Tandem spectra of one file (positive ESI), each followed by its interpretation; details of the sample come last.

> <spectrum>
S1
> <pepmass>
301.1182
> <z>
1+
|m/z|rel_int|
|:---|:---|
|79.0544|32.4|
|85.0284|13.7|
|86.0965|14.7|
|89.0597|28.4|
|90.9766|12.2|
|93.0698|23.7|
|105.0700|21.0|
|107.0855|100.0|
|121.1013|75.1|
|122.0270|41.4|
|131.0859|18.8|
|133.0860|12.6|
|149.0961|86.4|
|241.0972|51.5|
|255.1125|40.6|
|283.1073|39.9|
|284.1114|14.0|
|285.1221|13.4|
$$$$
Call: The ion is C16H17N2O4+. tR 3.3 min.
Peak formulas, by exact mass: 283.1073 C16H15N2O3+ (loss of H2O) | 255.1125 C15H15N2O2+ (loss of CH2O2) | 241.0972 C14H13N2O2+ (loss of C2H4O2) | 149.0961 C10H13O+ | 131.0859 C10H11+ | 121.1013 C9H13+ | 107.0855 C8H11+ | 105.0700 C8H9+ | 93.0698 C7H9+ | 85.0284 C4H5O2+ | 79.0544 C6H7+

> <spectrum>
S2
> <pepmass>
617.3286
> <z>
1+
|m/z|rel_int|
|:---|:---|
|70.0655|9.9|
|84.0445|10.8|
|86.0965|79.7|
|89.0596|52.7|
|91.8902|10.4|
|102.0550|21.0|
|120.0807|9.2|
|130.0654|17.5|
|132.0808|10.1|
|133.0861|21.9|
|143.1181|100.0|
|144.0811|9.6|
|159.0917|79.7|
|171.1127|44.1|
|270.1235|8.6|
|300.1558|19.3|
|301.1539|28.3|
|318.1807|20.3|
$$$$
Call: C30H45N6O8+; most likely C30H44N6O8 as [M+H]+. No structure assigned. tR 3.3 min.
Peak formulas, by exact mass: 318.1807 C17H24N3O3+ | 300.1558 C13H22N3O5+ | 270.1235 C15H16N3O2+ | 171.1127 C8H15N2O2+ | 159.0917 C10H11N2+ | 144.0811 C10H10N+ | 143.1181 C7H15N2O+ | 132.0808 C9H10N+ | 130.0654 C9H8N+ | 120.0807 C8H10N+ | 102.0550 C4H8NO2+ | 86.0965 C5H12N+ | 84.0445 C4H6NO+ | 70.0655 C4H8N+

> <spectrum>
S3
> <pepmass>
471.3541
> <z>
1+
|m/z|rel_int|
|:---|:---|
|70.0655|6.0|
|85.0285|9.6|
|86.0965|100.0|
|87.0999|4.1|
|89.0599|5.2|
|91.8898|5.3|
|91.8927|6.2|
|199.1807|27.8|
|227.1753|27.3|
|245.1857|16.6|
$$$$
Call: C24H47N4O5+; most likely C24H46N4O5 as [M+H]+. No structure assigned. tR 3.3 min.
Peak formulas, by exact mass: 245.1857 C12H25N2O3+ | 227.1753 C12H23N2O2+ | 199.1807 C11H23N2O+ | 86.0965 C5H12N+ | 85.0285 C4H5O2+ | 70.0655 C4H8N+

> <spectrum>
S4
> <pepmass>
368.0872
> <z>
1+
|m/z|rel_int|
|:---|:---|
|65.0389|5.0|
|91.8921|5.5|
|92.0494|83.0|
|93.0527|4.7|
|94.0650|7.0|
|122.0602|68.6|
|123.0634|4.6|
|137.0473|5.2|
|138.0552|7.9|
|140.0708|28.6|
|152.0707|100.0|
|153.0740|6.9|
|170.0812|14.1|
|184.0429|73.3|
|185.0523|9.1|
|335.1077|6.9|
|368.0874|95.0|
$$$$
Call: Neutral formula C16H15F2N3O3S ([M+H]+); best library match Pantoprazole sulfide, SMILES COc1ccnc(CSc2nc3cc(OC(F)F)ccc3[nH]2)c1OC. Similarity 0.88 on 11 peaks. tR 3.4 min.
Peak formulas, by exact mass: 368.0874 C16H16F2N3O3S+ (precursor) | 185.0523 C8H7F2N2O+ | 184.0429 C8H10NO2S+ | 152.0707 C8H10NO2+ | 122.0602 C7H8NO+ | 94.0650 C6H8N+ | 92.0494 C6H6N+

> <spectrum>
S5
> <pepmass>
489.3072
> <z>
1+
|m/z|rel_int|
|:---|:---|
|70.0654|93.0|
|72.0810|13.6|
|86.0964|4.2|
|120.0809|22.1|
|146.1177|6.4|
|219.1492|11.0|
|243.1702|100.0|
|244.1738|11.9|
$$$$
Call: The ion is C26H41N4O5+. Likely class: Polypeptides. tR 3.4 min.
Peak formulas, by exact mass: 243.1702 C12H23N2O3+ | 219.1492 C13H19N2O+ | 146.1177 C7H16NO2+ | 120.0809 C8H10N+ | 86.0964 C5H12N+ | 72.0810 C4H10N+ | 70.0654 C4H8N+

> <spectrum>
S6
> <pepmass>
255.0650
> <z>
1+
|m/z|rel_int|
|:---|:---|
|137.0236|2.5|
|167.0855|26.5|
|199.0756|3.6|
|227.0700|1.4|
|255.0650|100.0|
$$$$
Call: The ion is C15H11O4+. tR 3.4 min.
Peak formulas, by exact mass: 255.0650 C15H11O4+ (precursor) | 227.0700 C14H11O3+ (loss of CO) | 199.0756 C13H11O2+ (loss of C2O2) | 167.0855 C13H11+ (loss of C2O4) | 137.0236 C7H5O3+

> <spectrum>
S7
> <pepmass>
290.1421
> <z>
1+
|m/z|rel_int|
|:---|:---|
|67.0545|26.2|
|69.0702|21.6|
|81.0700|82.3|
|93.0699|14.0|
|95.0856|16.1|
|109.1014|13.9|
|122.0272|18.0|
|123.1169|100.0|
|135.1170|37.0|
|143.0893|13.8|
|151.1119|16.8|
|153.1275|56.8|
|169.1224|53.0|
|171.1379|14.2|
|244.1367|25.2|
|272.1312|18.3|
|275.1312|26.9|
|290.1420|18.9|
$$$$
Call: The ion is C13H24NO4S+. Likely class: Carboxylic acids and derivatives. tR 3.5 min.
Peak formulas, by exact mass: 290.1420 C13H24NO4S+ (precursor) | 272.1312 C13H22NO3S+ (loss of H2O) | 244.1367 C12H22NO2S+ (loss of CH2O2) | 171.1379 C10H19O2+ | 169.1224 C10H17O2+ | 153.1275 C10H17O+ | 151.1119 C10H15O+ | 143.0893 C8H15S+ | 135.1170 C10H15+ | 123.1169 C9H15+ | 122.0272 C3H8NO2S+ | 109.1014 C8H13+ | 95.0856 C7H11+ | 93.0699 C7H9+ | 81.0700 C6H9+ | 69.0702 C5H9+ | 67.0545 C5H7+

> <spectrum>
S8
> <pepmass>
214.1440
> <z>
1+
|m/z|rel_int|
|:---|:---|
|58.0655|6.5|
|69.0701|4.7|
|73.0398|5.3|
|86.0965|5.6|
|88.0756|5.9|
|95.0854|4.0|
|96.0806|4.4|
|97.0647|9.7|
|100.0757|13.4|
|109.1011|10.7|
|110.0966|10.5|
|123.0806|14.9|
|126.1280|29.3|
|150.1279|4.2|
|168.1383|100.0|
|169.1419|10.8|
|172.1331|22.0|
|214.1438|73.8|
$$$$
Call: C11H20NO3+; most likely C11H19NO3 as [M+H]+. No structure assigned. Likely class: Carboxylic acids and derivatives. tR 3.5 min.
Peak formulas, by exact mass: 214.1438 C11H20NO3+ (precursor) | 172.1331 C9H18NO2+ (loss of C2H2O) | 168.1383 C10H18NO+ (loss of CH2O2) | 150.1279 C10H16N+ (loss of CH2O2 + H2O) | 126.1280 C8H16N+ (loss of C3H4O3) | 123.0806 C8H11O+ (loss of C3H9NO2) | 110.0966 C7H12N+ | 109.1011 C8H13+ | 100.0757 C5H10NO+ | 97.0647 C6H9O+ | 96.0806 C6H10N+ | 95.0854 C7H11+ | 88.0756 C4H10NO+ | 86.0965 C5H12N+ | 69.0701 C5H9+ | 58.0655 C3H8N+
Possible structures for C11H19NO3 [M+H]+ (probability): 4-methyl-2-[[(Z)-4-oxopent-2-en-2-yl]amino]pentanoic acid, CC(=O)C=C(C)NC(CC(C)C)C(=O)O (30%) | CCC(C)C(NC(C)=CC(C)=O)C(=O)O (in silico) (3%) | not listed (67%)

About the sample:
Organism: Homo sapiens
Mass spectrometer: Q Exactive
Preparation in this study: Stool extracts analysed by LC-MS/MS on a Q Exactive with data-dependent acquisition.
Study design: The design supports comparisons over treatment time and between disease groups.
Time: week 0
Clinical group: inflammatory bowel disease
Material: feces
Data set: Untargeted Metabolomics Samples UCSD
Keywords: untargeted metabolomics, LCMS
